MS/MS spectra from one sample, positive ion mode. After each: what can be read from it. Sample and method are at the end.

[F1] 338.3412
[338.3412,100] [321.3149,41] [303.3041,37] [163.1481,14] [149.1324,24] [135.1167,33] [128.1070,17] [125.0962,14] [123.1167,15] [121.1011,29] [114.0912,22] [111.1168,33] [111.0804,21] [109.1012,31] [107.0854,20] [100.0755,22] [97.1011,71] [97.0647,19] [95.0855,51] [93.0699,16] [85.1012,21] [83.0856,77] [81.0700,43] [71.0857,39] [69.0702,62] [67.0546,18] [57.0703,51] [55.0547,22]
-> Ion formula C22H44NO+; adduct and structure open. It comes off at 536 s.
Annotated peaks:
  55.0547: C4H7+
  57.0703: C4H9+
  67.0546: C5H7+
  69.0702: C5H9+
  71.0857: C5H11+
  81.0700: C6H9+
  83.0856: C6H11+
  85.1012: C6H13+
  93.0699: C7H9+
  95.0855: C7H11+
  97.0647: C6H9O+
  97.1011: C7H13+
  100.0755: C5H10NO+
  107.0854: C8H11+
  109.1012: C8H13+
  111.0804: C7H11O+
  111.1168: C8H15+
  114.0912: C6H12NO+
  121.1011: C9H13+
  123.1167: C9H15+
  125.0962: C8H13O+
  128.1070: C7H14NO+
  135.1167: C10H15+
  149.1324: C11H17+ (loss of C11H27NO)
  163.1481: C12H19+ (loss of C10H25NO)
  303.3041: C22H39+ (loss of H2O + NH3)
  321.3149: C22H41O+ (loss of NH3)
  338.3412: C22H44NO+ precursor

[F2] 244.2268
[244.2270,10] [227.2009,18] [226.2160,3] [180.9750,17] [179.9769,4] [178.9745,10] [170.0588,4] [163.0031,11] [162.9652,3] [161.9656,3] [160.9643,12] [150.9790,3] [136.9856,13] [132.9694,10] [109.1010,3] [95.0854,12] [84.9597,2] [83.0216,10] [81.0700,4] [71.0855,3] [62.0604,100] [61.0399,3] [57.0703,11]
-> Lipid: NAE 12:0 (C14H29NO2, [M+H]+). The spectrum gives chain length, not branching or attachment site. It comes off at 339 s.
Annotated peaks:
  57.0703: C4H9+ (loss of C10H21NO2)
  62.0604: C2H8NO+ (loss of C12H22O)
  95.0854: C7H11+ (loss of C7H19NO2)
  227.2009: C14H27O2+ (loss of NH3)
  244.2270: C14H30NO2+ precursor

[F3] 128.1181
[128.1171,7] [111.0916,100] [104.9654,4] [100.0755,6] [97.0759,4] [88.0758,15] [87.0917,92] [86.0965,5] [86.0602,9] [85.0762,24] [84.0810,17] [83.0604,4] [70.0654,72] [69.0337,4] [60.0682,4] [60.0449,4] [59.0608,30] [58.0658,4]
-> Ion formula C6H14N3+; adduct and structure open. It comes off at 675 s.
Annotated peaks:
  59.0608: C2H7N2+ (loss of C4H7N)
  70.0654: C4H8N+ (loss of C2H6N2)
  83.0604: C4H7N2+ (loss of C2H7N)
  84.0810: C5H10N+ (loss of CH4N2)
  85.0762: C4H9N2+ (loss of C2H5N)
  86.0965: C5H12N+ (loss of CH2N2)
  87.0917: C4H11N2+ (loss of C2H3N)
  97.0759: C5H9N2+ (loss of CH5N)
  111.0916: C6H11N2+ (loss of NH3)
  128.1171: C6H14N3+ precursor

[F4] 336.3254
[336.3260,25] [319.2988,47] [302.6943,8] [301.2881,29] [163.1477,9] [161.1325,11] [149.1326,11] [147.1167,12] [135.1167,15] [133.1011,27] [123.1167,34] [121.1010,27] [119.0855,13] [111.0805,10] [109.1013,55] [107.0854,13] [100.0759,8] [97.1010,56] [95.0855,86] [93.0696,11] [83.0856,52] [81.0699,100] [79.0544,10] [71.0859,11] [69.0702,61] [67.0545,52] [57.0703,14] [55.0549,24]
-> Ion formula C22H42NO+; adduct and structure open. It comes off at 434 s.
Annotated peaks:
  55.0549: C4H7+
  57.0703: C4H9+
  67.0545: C5H7+
  69.0702: C5H9+
  71.0859: C5H11+
  79.0544: C6H7+
  81.0699: C6H9+
  83.0856: C6H11+
  93.0696: C7H9+
  95.0855: C7H11+
  97.1010: C7H13+
  100.0759: C5H10NO+
  107.0854: C8H11+
  109.1013: C8H13+
  111.0805: C7H11O+
  119.0855: C9H11+
  121.1010: C9H13+
  123.1167: C9H15+
  133.1011: C10H13+
  135.1167: C10H15+
  147.1167: C11H15+ (loss of C11H27NO)
  149.1326: C11H17+ (loss of C11H25NO)
  161.1325: C12H17+ (loss of C10H25NO)
  163.1477: C12H19+ (loss of C10H23NO)
  301.2881: C22H37+ (loss of H2O + NH3)
  319.2988: C22H39O+ (loss of NH3)
  336.3260: C22H42NO+ precursor

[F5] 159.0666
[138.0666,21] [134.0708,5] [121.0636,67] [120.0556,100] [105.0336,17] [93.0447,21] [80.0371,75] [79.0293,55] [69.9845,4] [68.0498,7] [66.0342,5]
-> Tentative composition C8H7N4+. It comes off at 693 s.
Annotated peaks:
  66.0342: C4H4N+ (loss of C4H3N3)
  79.0293: C4H3N2+ (loss of C4H4N2)
  80.0371: C4H4N2+•
  93.0447: C5H5N2+ (loss of C3H2N2)
  120.0556: C6H6N3+ (loss of C2HN)

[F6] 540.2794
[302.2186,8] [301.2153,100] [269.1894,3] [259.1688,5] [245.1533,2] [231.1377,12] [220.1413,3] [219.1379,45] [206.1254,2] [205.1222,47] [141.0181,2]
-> Ion C27H42NO10+, likely [M+NH4]+ of C27H38O10; structure open. Likely class: Prenol lipids. It comes off at 332 s.
Annotated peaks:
  205.1222: C13H17O2+
  219.1379: C14H19O2+
  231.1377: C15H19O2+
  259.1688: C17H23O2+
  301.2153: C20H29O2+

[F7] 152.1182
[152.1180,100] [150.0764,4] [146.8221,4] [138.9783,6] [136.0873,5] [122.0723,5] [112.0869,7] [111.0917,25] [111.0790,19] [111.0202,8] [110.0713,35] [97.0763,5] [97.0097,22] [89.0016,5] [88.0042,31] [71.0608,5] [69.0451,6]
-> Ion formula C8H14N3+; adduct and structure open. It comes off at 679 s.
Annotated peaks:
  69.0451: C3H5N2+ (loss of C5H9N)
  71.0608: C3H7N2+ (loss of C5H7N)
  97.0763: C5H9N2+ (loss of C3H5N)
  110.0713: C5H8N3+ (loss of C3H6)
  111.0917: C6H11N2+ (loss of C2H3N)
  112.0869: C5H10N3+ (loss of C3H4)
  136.0873: C7H10N3+ (loss of CH4)
  152.1180: C8H14N3+ precursor

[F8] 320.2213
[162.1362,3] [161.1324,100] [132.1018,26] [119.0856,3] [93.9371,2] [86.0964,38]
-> Ion C19H30NO3+, likely [M+H]+ of C19H29NO3; structure open. It comes off at 352 s.
Annotated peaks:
  86.0964: C5H12N+
  132.1018: C6H14NO2+ (loss of C13H16O)
  161.1324: C12H17+ (loss of C7H13NO3)
Ranked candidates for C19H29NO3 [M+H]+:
  CCC(C)C(NC(=O)C(C)c1ccc(CC(C)C)cc1)C(=O)O 7%
  CC(C)Cc1ccc(C(C)C(=O)NC(CC(C)C)C(=O)O)cc1 7%
  not listed 86%

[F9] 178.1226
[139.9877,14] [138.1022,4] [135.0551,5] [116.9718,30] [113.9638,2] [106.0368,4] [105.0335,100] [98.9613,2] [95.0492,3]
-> Ion formula C11H16NO+; adduct and structure open. It comes off at 541 s.
Annotated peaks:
  105.0335: C7H5O+ (loss of C4H11N)

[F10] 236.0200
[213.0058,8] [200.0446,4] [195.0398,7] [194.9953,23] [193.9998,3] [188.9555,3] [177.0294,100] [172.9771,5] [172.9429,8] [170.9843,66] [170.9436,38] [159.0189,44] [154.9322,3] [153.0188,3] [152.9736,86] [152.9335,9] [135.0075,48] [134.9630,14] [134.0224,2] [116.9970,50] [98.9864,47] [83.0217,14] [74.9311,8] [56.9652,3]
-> Unassigned. It comes off at 362 s.

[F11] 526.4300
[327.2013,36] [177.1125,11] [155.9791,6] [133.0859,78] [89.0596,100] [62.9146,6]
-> Ion C27H60NO8+, likely [M+NH4]+ of C27H56O8; structure open. Likely class: Organooxygen compounds. It comes off at 432 s.
Annotated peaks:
  327.2013: C14H31O8+ (loss of C13H29N)
Ranked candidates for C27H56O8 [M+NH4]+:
  CCCCCCCCCCCCCOCCOCCOCCOCCOCCOCCOCCO 19%
  CCCCCCCCCCCC(C)OCCOCCOCCOCCOCCOCCOCCO (in silico) 10%
  not listed 71%

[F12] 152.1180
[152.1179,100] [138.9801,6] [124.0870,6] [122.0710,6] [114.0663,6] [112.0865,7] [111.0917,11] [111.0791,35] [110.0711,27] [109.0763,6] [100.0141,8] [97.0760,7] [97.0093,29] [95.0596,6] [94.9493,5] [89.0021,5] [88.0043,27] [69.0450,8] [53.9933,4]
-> Ion formula C8H14N3+; adduct and structure open. It comes off at 629 s.
Annotated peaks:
  69.0450: C3H5N2+ (loss of C5H9N)
  95.0596: C5H7N2+ (loss of C3H7N)
  97.0760: C5H9N2+ (loss of C3H5N)
  109.0763: C6H9N2+ (loss of C2H5N)
  110.0711: C5H8N3+ (loss of C3H6)
  111.0917: C6H11N2+ (loss of C2H3N)
  112.0865: C5H10N3+ (loss of C3H4)
  122.0710: C6H8N3+ (loss of C2H6)
  124.0870: C6H10N3+ (loss of C2H4)
  152.1179: C8H14N3+ precursor

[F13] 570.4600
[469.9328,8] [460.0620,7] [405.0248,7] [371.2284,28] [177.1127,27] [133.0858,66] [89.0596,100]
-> Ion C29H64NO9+, likely [M+NH4]+ of C29H60O9; structure open. It comes off at 430 s.
Annotated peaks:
  89.0596: C4H9O2+
  133.0858: C6H13O3+
  177.1127: C8H17O4+
  371.2284: C16H35O9+ (loss of C13H29N)
Ranked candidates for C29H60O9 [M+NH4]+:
  CCCCCCCCCCCC(C)OCCOCCOCCOCCOCCOCCOCCOCCO 26%
  CCCCCCCCCCCCCOCCOCCOCCOCCOCCOCCOCCOCCO 14%
  CCCCCCCCCCC(CC)OCCOCCOCCOCCOCCOCCOCCOCCO (in silico) 4%
  CCCCCCC(CCCCCC)OCCOCCOCCOCCOCCOCCOCCOCCO (in silico) 3%
  not listed 53%

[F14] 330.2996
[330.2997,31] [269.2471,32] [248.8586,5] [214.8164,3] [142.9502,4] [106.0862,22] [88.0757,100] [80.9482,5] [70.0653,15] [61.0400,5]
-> Ion formula C19H40NO3+; adduct and structure open. It comes off at 364 s.
Annotated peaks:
  70.0653: C4H8N+
  88.0757: C4H10NO+
  106.0862: C4H12NO2+
  269.2471: C17H33O2+ (loss of C2H7NO)
  330.2997: C19H40NO3+ precursor

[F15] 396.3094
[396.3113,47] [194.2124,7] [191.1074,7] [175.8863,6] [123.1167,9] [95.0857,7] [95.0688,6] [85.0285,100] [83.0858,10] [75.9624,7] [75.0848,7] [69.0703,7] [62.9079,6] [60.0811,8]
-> Ion formula C23H42NO4+; adduct and structure open. It comes off at 344 s.
Annotated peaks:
  60.0811: C3H10N+
  69.0703: C5H9+
  83.0858: C6H11+
  85.0285: C4H5O2+
  95.0857: C7H11+
  123.1167: C9H15+
  191.1074: C12H15O2+
  396.3113: C23H42NO4+ precursor

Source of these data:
Organism or sample type: Homo sapiens
Mass spectrometer: Q Exactive
Preparation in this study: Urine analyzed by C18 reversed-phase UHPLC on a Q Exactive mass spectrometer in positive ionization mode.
This injection: clinical group: healthy; method: C18 RP-UHPLC positive mode, Q Exactive; material: urine
Dataset: SEED Grants - - Urine
